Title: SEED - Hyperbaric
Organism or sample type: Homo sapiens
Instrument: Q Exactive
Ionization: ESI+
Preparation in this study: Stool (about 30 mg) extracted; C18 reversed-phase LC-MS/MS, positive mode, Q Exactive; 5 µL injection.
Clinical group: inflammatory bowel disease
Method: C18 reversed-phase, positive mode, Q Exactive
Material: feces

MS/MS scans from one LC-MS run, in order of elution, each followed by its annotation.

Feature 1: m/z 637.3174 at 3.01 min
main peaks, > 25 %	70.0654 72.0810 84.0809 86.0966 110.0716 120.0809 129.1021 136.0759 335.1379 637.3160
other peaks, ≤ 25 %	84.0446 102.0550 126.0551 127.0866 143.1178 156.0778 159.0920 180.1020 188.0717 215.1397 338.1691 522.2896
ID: Likely formula C27H46N6O10 ([M+Na]+, ion C27H46N6NaO10+). Class: Polypeptides. This ion alone may not settle the call. Confidence 0.92.
Peaks: 637.3160 C27H46N6NaO10+ precursor; 522.2896 C23H41N5NaO7+ (C4H5NO3 lost); 338.1691 C14H25N3NaO5+; 180.1020 C10H14NO2+; 159.0920 C10H11N2+; 143.1178 C7H15N2O+; 136.0759 C8H10NO+; 129.1021 C6H13N2O+; 127.0866 C6H11N2O+; 126.0551 C6H8NO2+; 120.0809 C8H10N+; 110.0716 C5H8N3+; 102.0550 C4H8NO2+; 86.0966 C5H12N+; 84.0809 C5H10N+; 84.0446 C4H6NO+; 72.0810 C4H10N+; 70.0654 C4H8N+

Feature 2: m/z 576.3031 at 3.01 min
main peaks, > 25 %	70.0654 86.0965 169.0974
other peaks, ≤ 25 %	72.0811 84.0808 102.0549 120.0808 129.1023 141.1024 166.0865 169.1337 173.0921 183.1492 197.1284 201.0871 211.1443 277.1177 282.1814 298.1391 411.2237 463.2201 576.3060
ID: Likely formula C28H41N5O8 ([M+H]+, ion C28H42N5O8+). Confidence 0.98.
Peaks: 576.3060 C28H42N5O8+ precursor; 463.2201 C22H31N4O7+ (C6H11NO lost); 411.2237 C19H31N4O6+ (C9H11NO2 lost); 298.1391 C13H20N3O5+; 282.1814 C14H24N3O3+; 277.1177 C14H17N2O4+; 211.1443 C11H19N2O2+; 201.0871 C8H13N2O4+; 197.1284 C10H17N2O2+; 183.1492 C10H19N2O+; 173.0921 C7H13N2O3+; 169.1337 C9H17N2O+; 169.0974 C8H13N2O2+; 166.0865 C9H12NO2+; 141.1024 C7H13N2O+; 129.1023 C6H13N2O+; 120.0808 C8H10N+; 102.0549 C4H8NO2+; 86.0965 C5H12N+; 84.0808 C5H10N+; 72.0811 C4H10N+; 70.0654 C4H8N+

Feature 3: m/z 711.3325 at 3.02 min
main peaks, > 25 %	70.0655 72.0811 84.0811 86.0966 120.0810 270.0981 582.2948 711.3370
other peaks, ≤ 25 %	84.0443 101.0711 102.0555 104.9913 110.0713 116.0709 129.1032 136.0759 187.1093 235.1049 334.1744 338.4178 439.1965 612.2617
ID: Likely formula C33H48N6O10 ([M+Na]+, ion C33H48N6NaO10+). This ion alone may not settle the call. Confidence 0.90.
Peaks: 711.3370 C33H48N6NaO10+ precursor; 612.2617 C28H39N5NaO9+ (C5H9NO lost); 582.2948 C30H40N5O7+ (C3H8NNaO3 lost); 334.1744 C15H25N3NaO4+; 187.1093 C11H16NaO+; 136.0759 C8H10NO+; 129.1032 C6H13N2O+; 120.0810 C8H10N+; 116.0709 C5H10NO2+; 110.0713 C5H8N3+; 102.0555 C4H8NO2+; 101.0711 C4H9N2O+; 86.0966 C5H12N+; 84.0811 C5H10N+; 84.0443 C4H6NO+; 72.0811 C4H10N+; 70.0655 C4H8N+

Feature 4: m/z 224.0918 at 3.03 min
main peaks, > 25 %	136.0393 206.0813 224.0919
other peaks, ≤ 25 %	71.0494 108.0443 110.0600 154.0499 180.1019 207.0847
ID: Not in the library, but it fragments like N-Acetyl Mesalazine (CC(=O)Nc1ccc(O)c(C(=O)O)c1) offset by +28.0313 = +C2H4. Likely C11H13NO4, observed as [M+H]+.
Peaks: 224.0919 C11H14NO4+ precursor; 206.0813 C11H12NO3+ (H2O lost); 180.1019 C10H14NO2+ (CO2 lost); 154.0499 C7H8NO3+ (C4H6O lost); 136.0393 C7H6NO2+ (C4H8O2 lost); 108.0443 C6H6NO+ (C5H8O3 lost)

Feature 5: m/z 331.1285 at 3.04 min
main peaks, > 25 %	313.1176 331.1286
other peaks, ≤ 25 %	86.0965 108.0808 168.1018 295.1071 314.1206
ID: Likely formula C17H18N2O5 ([M+H]+, ion C17H19N2O5+). Confidence 0.95.
Peaks: 331.1286 C17H19N2O5+ precursor; 313.1176 C17H17N2O4+ (H2O lost); 295.1071 C17H15N2O3+ (2 H2O lost); 168.1018 C9H14NO2+ (C8H5NO3 lost); 108.0808 C7H10N+; 86.0965 C5H12N+

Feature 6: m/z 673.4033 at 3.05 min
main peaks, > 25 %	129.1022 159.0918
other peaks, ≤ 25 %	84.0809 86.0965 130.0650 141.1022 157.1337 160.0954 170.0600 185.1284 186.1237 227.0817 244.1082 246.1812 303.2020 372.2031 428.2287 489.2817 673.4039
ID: Likely formula C33H52N8O7 ([M+H]+, ion C33H53N8O7+). Class: Polypeptides. Confidence 0.99.
Peaks: 673.4039 C33H53N8O7+ precursor; 489.2817 C24H37N6O5+ (C9H16N2O2 lost); 428.2287 C22H30N5O4+; 303.2020 C13H27N4O4+; 246.1812 C11H24N3O3+; 244.1082 C13H14N3O2+; 227.0817 C13H11N2O2+; 186.1237 C8H16N3O2+; 185.1284 C9H17N2O2+; 170.0600 C11H8NO+; 159.0918 C10H11N2+; 157.1337 C8H17N2O+; 141.1022 C7H13N2O+; 130.0650 C9H8N+; 129.1022 C6H13N2O+; 86.0965 C5H12N+; 84.0809 C5H10N+

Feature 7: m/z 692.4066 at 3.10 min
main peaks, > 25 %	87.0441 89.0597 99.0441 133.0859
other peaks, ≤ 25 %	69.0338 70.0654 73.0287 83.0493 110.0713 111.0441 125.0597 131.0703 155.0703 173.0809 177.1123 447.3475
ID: Likely formula C30H58O16 ([M+NH4]+, ion C30H62NO16+). Confidence 0.97.
Peaks: 447.3475 C28H47O4+; 177.1123 C8H17O4+; 173.0809 C8H13O4+; 155.0703 C8H11O3+; 133.0859 C6H13O3+; 131.0703 C6H11O3+; 125.0597 C7H9O2+; 111.0441 C6H7O2+; 99.0441 C5H7O2+; 89.0597 C4H9O2+; 87.0441 C4H7O2+; 83.0493 C5H7O+; 73.0287 C3H5O2+; 69.0338 C4H5O+

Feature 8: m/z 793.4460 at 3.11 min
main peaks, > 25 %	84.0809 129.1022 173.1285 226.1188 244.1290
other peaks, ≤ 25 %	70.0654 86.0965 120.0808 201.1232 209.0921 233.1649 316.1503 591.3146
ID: Likely formula C37H60N8O11 ([M+H]+, ion C37H61N8O11+). Confidence 0.96.
Peaks: 244.1290 C10H18N3O4+; 233.1649 C14H21N2O+; 226.1188 C10H16N3O3+; 209.0921 C10H13N2O3+; 201.1232 C9H17N2O3+; 173.1285 C8H17N2O2+; 129.1022 C6H13N2O+; 120.0808 C8H10N+; 86.0965 C5H12N+; 84.0809 C5H10N+; 70.0654 C4H8N+
